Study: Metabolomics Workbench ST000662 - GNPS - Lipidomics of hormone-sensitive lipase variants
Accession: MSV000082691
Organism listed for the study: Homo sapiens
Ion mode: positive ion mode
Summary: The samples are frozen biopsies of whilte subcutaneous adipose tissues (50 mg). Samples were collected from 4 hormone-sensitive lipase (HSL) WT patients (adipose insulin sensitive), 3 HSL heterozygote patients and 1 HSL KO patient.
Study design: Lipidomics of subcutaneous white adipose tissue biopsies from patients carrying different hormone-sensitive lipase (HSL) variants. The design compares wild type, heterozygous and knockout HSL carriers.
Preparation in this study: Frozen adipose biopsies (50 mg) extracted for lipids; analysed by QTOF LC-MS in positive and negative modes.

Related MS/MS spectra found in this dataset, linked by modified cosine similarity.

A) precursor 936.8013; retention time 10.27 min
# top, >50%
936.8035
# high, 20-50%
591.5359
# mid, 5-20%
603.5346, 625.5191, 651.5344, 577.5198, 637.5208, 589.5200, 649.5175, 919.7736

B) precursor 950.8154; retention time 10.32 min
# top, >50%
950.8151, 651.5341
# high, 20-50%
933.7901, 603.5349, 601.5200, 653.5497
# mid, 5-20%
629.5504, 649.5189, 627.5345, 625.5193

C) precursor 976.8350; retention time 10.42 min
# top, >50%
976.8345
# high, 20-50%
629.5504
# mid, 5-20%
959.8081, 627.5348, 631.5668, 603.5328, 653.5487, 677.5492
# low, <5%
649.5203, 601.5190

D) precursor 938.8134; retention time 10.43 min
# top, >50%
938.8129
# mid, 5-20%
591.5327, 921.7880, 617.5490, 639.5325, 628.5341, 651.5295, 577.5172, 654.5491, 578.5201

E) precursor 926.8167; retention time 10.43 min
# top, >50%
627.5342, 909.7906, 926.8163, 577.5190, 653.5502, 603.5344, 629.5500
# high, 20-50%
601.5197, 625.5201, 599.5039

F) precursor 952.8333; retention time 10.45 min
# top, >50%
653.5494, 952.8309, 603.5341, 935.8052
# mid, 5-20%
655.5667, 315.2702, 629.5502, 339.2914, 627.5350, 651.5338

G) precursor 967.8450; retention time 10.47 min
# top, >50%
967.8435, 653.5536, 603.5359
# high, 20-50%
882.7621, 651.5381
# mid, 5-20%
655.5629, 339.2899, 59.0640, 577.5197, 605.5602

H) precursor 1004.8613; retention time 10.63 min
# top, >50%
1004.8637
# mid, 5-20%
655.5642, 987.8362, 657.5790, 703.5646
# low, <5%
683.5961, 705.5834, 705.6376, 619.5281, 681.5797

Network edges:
B vs E: delta m/z 23.9987, +C2
F vs E: delta m/z 26.0166, +C2H2
C vs E: delta m/z 50.0183, +C4H2
G vs F: delta m/z 15.0118, +HN
H vs C: delta m/z 28.0263, +C2H4
C vs A: delta m/z 40.0337, +C3H4
C vs D: delta m/z 38.0216, +C3H2

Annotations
E: [M+NH4]+ of TG 56:5, C59H104O6 (rule-based lipid annotation).
B: triacylglycerol; TG 58:7; C61H104O6; [M+NH4]+.
F: triacylglycerol; TG 58:6; C61H106O6; [M+NH4]+.
C: [M+NH4]+ of TG 60:8, C63H106O6 (rule-based lipid annotation). Sum composition; the individual chains are not resolved.
G: Ion formula C61H111N2O6+; adduct and structure open. Another ion of the same compound would help confirm this.
H: Lipid: TG 62:8 (C65H110O6, [M+NH4]+).
A: triacylglycerol; TG 57:7; C60H102O6; [M+NH4]+.
D: The ion is best explained as C60H108NO6+.
